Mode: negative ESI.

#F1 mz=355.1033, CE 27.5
++++ [>60%] at m/z 160.017, 175.040 [C10H7O3-].
++ [5-25%] at m/z 59.014 [C2H3O2-], 125.024 [C6H5O3-], 132.022, 134.037 [C8H6O2-•], 176.044, 193.050 [C10H9O4-], 217.050 [C12H9O4-], 355.103 [precursor].
+ [<5%] at m/z 71.014 [C3H3O2-], 85.030, 89.025, 101.025, 113.025, 119.035, 149.061, 161.020, 191.072, 193.014, 202.027, 235.061 [C12H11O5-], 295.083.
Best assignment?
Likely formula C16H20O9 ([M-H]-, ion C16H19O9-). Class: Cinnamic acids and derivatives.
Possible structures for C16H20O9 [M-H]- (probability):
COc1cc(C=CC(=O)OC2C(O)OC(CO)C(O)C2O)ccc1O: 0.47
HY-N2723, COc1cc(C=CC(=O)OCC2OC(O)C(O)C(O)C2O)ccc1O: 0.04
Feruloyl Hexoside, COc1cc(C=CC(=O)OC2OC(CO)C(O)C(O)C2O)ccc1O: 0.04
none of these: 0.45

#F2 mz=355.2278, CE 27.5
++++ [>60%] at m/z 177.092 [C11H13O2-], 179.108 [C11H15O2-], 340.204 [C22H28O3-•], 355.228 [precursor].
+++ [25-60%] at m/z 163.113 [C11H15O-], 298.157 [C19H22O3-•], 337.217 [C23H29O2-].
++ [5-25%] at m/z 122.038, 135.045 [C8H7O2-], 149.097 [C10H13O-], 161.097 [C11H13O-], 164.084 [C10H12O2-•], 165.092 [C10H13O2-], 178.100 [C11H14O2-•], 191.108 [C12H15O2-], 193.087 [C11H13O3-], 299.160, 338.221, 341.208.
+ [<5%] at m/z 61.988, 127.076, 147.082, 151.076, 163.076, 180.111, 187.113, 280.147, 309.223.
What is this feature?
Likely formula C23H32O3 ([M-H]-, ion C23H31O3-).

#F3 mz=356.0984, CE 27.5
++++ [>60%] at m/z 106.066 [C7H8N-], 150.056 [C8H8NO2-].
++ [5-25%] at m/z 164.071 [C9H10NO2-], 192.066 [C10H10NO3-], 194.046 [C9H8NO4-], 356.098 [precursor].
+ [<5%] at m/z 59.014, 71.014, 107.070, 113.025, 118.066, 146.061, 151.059, 236.056, 296.078.
What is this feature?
Likely formula C15H19NO9 ([M-H]-, ion C15H18NO9-).

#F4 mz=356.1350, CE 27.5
++++ [>60%] at m/z 296.114 [C14H18NO6-].
++ [5-25%] at m/z 99.045 [C5H7O2-], 125.012 [C5H3NO3-•], 165.079, 166.087 [C9H12NO2-], 297.117, 356.135 [precursor].
+ [<5%] at m/z 80.051, 82.066, 84.045, 96.045, 98.061 [C5H8NO-], 110.061, 122.061, 123.032, 123.045, 124.040, 126.056, 136.077, 138.020, 149.085, 150.056, 154.051, 164.108, 180.103, 190.124 [C12H16NO-], 208.134, 224.129.
Best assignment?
Ion formula probably C16H22NO8-.

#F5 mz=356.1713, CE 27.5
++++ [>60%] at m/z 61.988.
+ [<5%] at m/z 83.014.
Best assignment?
Composition C17H26NO7-; not identified further.

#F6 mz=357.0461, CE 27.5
++++ [>60%] at m/z 221.009.
+++ [25-60%] at m/z 135.030 [C4H7O5-].
++ [5-25%] at m/z 75.009 [C2H3O3-], 83.014 [C4H3O2-], 165.019 [C8H5O4-], 167.035 [C8H7O4-], 193.014 [C9H5O5-], 209.009 [C9H5O6-], 222.013, 239.020 [C10H7O7-].
+ [<5%] at m/z 59.014, 71.014, 72.993, 89.024, 105.035, 121.030, 137.024, 149.024, 151.004, 178.998, 183.030, 195.030 [C9H7O5-], 211.024 [C9H7O6-], 223.024, 235.024, 237.004, 267.015, 339.032.
Identity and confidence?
Composition C14H13O11-; not identified further.

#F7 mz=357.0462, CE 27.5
++++ [>60%] at m/z 221.009.
+++ [25-60%] at m/z 135.030 [C4H7O5-], 165.019 [C8H5O4-].
++ [5-25%] at m/z 75.009 [C2H3O3-], 83.014 [C4H3O2-], 167.035 [C8H7O4-], 193.014 [C9H5O5-], 209.009 [C9H5O6-], 222.012, 239.019.
+ [<5%] at m/z 59.014, 71.014, 89.025, 93.035, 137.024, 138.032, 141.019, 149.024 [C8H5O3-], 151.004, 165.041, 166.025, 183.030, 194.021, 195.030 [C9H7O5-], 211.025 [C9H7O6-], 223.024, 237.005, 267.013.
Best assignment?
Composition C14H13O11-; not identified further.

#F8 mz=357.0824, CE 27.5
++++ [>60%] at m/z 357.083 [precursor].
+++ [25-60%] at m/z 138.032 [C7H6O3-•], 194.022 [C9H6O5-•].
++ [5-25%] at m/z 79.019 [C5H3O-], 137.024 [C7H5O3-], 166.027 [C8H6O4-•], 167.035 [C8H7O4-], 170.022 [C7H6O5-•], 195.029.
+ [<5%] at m/z 59.014, 61.988, 71.014, 83.014 [C4H3O2-], 109.029, 123.045, 125.024 [C6H5O3-], 139.037, 149.024, 151.004, 151.040, 153.019, 165.019, 171.026, 179.035, 193.014, 195.077, 226.012, 329.088.
Which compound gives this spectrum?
Likely formula C15H18O10 ([M-H]-, ion C15H17O10-).

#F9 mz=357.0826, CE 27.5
++++ [>60%] at m/z 357.082 [precursor].
+++ [25-60%] at m/z 138.032 [C7H6O3-•], 194.022 [C9H6O5-•].
++ [5-25%] at m/z 79.019 [C5H3O-], 137.024 [C7H5O3-], 166.027 [C8H6O4-•], 167.035 [C8H7O4-], 170.022 [C7H6O5-•], 195.029 [C9H7O5-].
+ [<5%] at m/z 59.014, 83.014 [C4H3O2-], 109.030, 123.009, 123.045, 125.024 [C6H5O3-], 139.035, 149.024, 151.003, 151.040, 153.019, 165.019, 168.038, 171.026, 179.035, 196.034, 221.045, 226.012, 329.087.
What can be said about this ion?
Likely formula C15H18O10 ([M-H]-, ion C15H17O10-).

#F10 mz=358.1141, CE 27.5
++++ [>60%] at m/z 108.082 [C7H10N-], 152.072 [C8H10NO2-].
+++ [25-60%] at m/z 196.061 [C9H10NO4-].
++ [5-25%] at m/z 59.014 [C2H3O2-], 166.087 [C9H12NO2-], 194.082 [C10H12NO3-], 238.072 [C11H12NO5-], 298.093 [C13H16NO7-], 317.197, 340.118, 358.114 [precursor].
+ [<5%] at m/z 71.014, 83.014, 85.029, 109.085, 113.024, 120.082, 132.082, 148.040, 148.077, 153.075, 161.024, 163.064, 164.071, 176.071, 197.064, 261.055, 299.187.
Identity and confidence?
Likely formula C15H21NO9 ([M-H]-, ion C15H20NO9-).

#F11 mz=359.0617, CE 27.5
++++ [>60%] at m/z 359.062 [precursor].
+++ [25-60%] at m/z 139.004, 168.006 [C7H4O5-•], 196.001, 197.009 [C8H5O6-].
++ [5-25%] at m/z 83.014 [C4H3O2-], 109.030 [C6H5O2-], 161.060 [C10H9O2-], 166.998, 169.014 [C7H5O5-], 242.058, 271.098, 331.066.
+ [<5%] at m/z 65.003, 69.035, 108.022, 111.009, 140.011, 141.019 [C6H5O4-], 152.983, 153.019 [C7H5O4-], 172.001, 194.993, 198.013, 211.025, 221.009, 223.013, 243.065.
What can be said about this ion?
Composition C14H15O11-; not identified further. Class: Organooxygen compounds.

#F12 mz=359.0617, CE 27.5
++++ [>60%] at m/z 359.061 [precursor].
+++ [25-60%] at m/z 139.004, 168.006 [C7H4O5-•], 196.001, 197.009 [C8H5O6-].
++ [5-25%] at m/z 83.014 [C4H3O2-], 140.012, 169.014 [C7H5O5-].
+ [<5%] at m/z 65.003, 68.998, 69.034, 97.029, 111.009, 112.988, 124.988, 141.019 [C6H5O4-], 152.983, 153.019, 166.998, 168.798, 172.001, 194.993, 195.030, 198.013, 211.024, 289.345, 313.901, 331.066.
Which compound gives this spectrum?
Composition C14H15O11-; not identified further.

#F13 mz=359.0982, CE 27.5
++++ [>60%] at m/z 135.045 [C8H7O2-].
+++ [25-60%] at m/z 161.024 [C9H5O3-].
++ [5-25%] at m/z 123.045 [C7H7O2-], 125.024 [C6H5O3-], 133.029 [C8H5O2-], 137.024 [C7H5O3-], 149.024 [C8H5O3-], 153.019 [C7H5O4-], 153.056 [C8H9O3-], 179.035 [C9H7O4-].
+ [<5%] at m/z 59.014, 71.014, 83.014, 96.960, 109.029 [C6H5O2-], 113.024, 121.029, 136.049, 139.040, 151.004, 162.028, 167.035 [C8H7O4-], 175.040, 197.045, 203.035, 209.045, 271.098, 341.086.
Which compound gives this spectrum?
Likely formula C15H20O10 ([M-H]-, ion C15H19O10-).

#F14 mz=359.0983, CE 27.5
++++ [>60%] at m/z 196.038 [C9H8O5-•], 197.045 [C9H9O5-], 359.098 [precursor].
++ [5-25%] at m/z 151.040 [C8H7O3-], 168.006 [C7H4O5-•], 179.035 [C9H7O4-].
+ [<5%] at m/z 59.014, 97.030, 99.009, 111.009, 122.038, 135.045, 139.004, 140.011, 141.019, 153.055, 165.991, 166.998, 167.035, 195.030, 198.049, 209.045, 261.057, 315.135, 317.196.
Identity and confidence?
Likely formula C15H20O10 ([M-H]-, ion C15H19O10-).
Possible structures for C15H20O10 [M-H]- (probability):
CCC(=O)c1c(O)cc(O)c(OC2OC(CO)C(O)C(O)C2O)c1O (in silico): 0.18
CCC(=O)c1c(OC2OC(CO)C(O)C(O)C2O)cc(O)c(O)c1O (in silico): 0.05
none of these: 0.77

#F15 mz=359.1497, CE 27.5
++++ [>60%] at m/z 359.150 [precursor].
++ [5-25%] at m/z 83.014 [C4H3O2-], 85.029 [C4H5O2-], 123.082 [C8H11O-], 137.024 [C7H5O3-], 177.128 [C12H17O-], 182.022 [C8H6O5-•], 317.196.
+ [<5%] at m/z 57.034 [C3H5O-], 59.014 [C2H3O2-], 92.998, 93.035 [C6H5O-], 95.014 [C5H3O2-], 97.066 [C6H9O-], 105.071 [C8H9-], 107.050 [C7H7O-], 121.066 [C8H9O-], 123.045 [C7H7O2-], 136.017 [C7H4O3-•], 137.061 [C8H9O2-], 149.060 [C9H9O2-], 153.019 [C7H5O4-], 155.035 [C7H7O4-], 181.014 [C8H5O5-], 231.139 [C15H19O2-], 235.061, 299.185, 341.139 [C20H21O5-].
Which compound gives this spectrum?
Likely formula C20H24O6 ([M-H]-, ion C20H23O6-).

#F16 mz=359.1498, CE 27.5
++++ [>60%] at m/z 359.150 [precursor].
++ [5-25%] at m/z 83.014 [C4H3O2-], 123.082 [C8H11O-], 137.024 [C7H5O3-], 153.019 [C7H5O4-], 177.129 [C12H17O-], 182.022 [C8H6O5-•], 259.061 [C14H11O5-].
+ [<5%] at m/z 57.034 [C3H5O-], 85.030 [C4H5O2-], 93.035 [C6H5O-], 95.014 [C5H3O2-], 97.066 [C6H9O-], 105.071 [C8H9-], 107.050 [C7H7O-], 109.066 [C7H9O-], 113.061 [C6H9O2-], 121.066 [C8H9O-], 165.019 [C8H5O4-], 171.045 [C11H7O2-], 181.014 [C8H5O5-], 183.066 [C9H11O4-], 231.138, 235.062 [C12H11O5-], 241.051 [C14H9O4-], 257.045, 287.056 [C15H11O6-], 331.155 [C19H23O5-].
Which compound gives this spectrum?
Likely formula C20H24O6 ([M-H]-, ion C20H23O6-).

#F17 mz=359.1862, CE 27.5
++++ [>60%] at m/z 145.029 [C9H5O2-].
++ [5-25%] at m/z 117.035 [C8H5O-], 119.050 [C8H7O-], 163.040 [C9H7O3-], 213.149 [C12H21O3-], 359.186 [precursor].
+ [<5%] at m/z 59.014, 61.988, 83.014, 146.033, 183.139, 195.139.
What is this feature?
Likely formula C21H28O5 ([M-H]-, ion C21H27O5-). Class: Cinnamic acids and derivatives.

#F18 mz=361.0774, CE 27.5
++++ [>60%] at m/z 198.017 [C8H6O6-•], 361.077 [precursor].
+++ [25-60%] at m/z 199.025 [C8H7O6-].
++ [5-25%] at m/z 125.025 [C6H5O3-], 141.019 [C6H5O4-], 152.011 [C7H4O4-•], 153.019 [C7H5O4-], 168.006 [C7H4O5-•], 169.014 [C7H5O5-], 180.006, 181.014 [C8H5O5-].
+ [<5%] at m/z 59.014, 71.014, 95.014, 97.029, 99.009 [C4H3O3-], 109.029, 111.009 [C5H3O3-], 113.024, 123.009, 124.017, 139.003, 140.011, 154.027, 163.004, 163.040, 165.991, 343.066.
Best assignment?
Likely formula C14H18O11 ([M-H]-, ion C14H17O11-).

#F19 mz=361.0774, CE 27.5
++++ [>60%] at m/z 181.014 [C8H5O5-], 361.077 [precursor].
+++ [25-60%] at m/z 139.004.
++ [5-25%] at m/z 111.009 [C5H3O3-], 141.019 [C6H5O4-], 153.019 [C7H5O4-], 156.006, 169.014 [C7H5O5-], 198.017 [C8H6O6-•], 319.067 [C12H15O10-].
+ [<5%] at m/z 59.014 [C2H3O2-], 61.920, 83.014 [C4H3O2-], 85.030, 89.025, 120.994, 136.988, 137.024, 154.027, 154.998, 157.013, 182.018, 199.024, 260.172, 305.166, 324.696.
Best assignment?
Likely formula C14H18O11 ([M-H]-, ion C14H17O11-).

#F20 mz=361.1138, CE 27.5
++++ [>60%] at m/z 61.988, 123.009, 138.032 [C7H6O3-•].
+++ [25-60%] at m/z 59.014 [C2H3O2-], 139.040 [C7H7O3-], 161.046 [C6H9O5-], 301.093 [C13H17O8-].
++ [5-25%] at m/z 71.014 [C3H3O2-], 78.959, 85.030 [C4H5O2-], 95.014 [C5H3O2-], 96.969, 101.024 [C4H5O3-], 113.024 [C5H5O3-], 119.050 [C8H7O-], 121.029 [C7H5O2-], 124.017 [C6H4O3-•], 137.024 [C7H5O3-], 163.040 [C9H7O3-], 181.050 [C9H9O4-], 198.017.
+ [<5%] at m/z 73.030 [C3H5O2-], 143.035, 149.025, 153.019, 159.030, 166.027, 181.014 [C8H5O5-].
Best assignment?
Composition C15H21O10-; not identified further. Class: Organooxygen compounds.

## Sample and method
Organism listed for the study: Pleuropterus multiflorus
Acquired on: Q Exactive
Study: Reference metabolome of Pleuropterus multiflorus, several tissues, redundant spectra removed
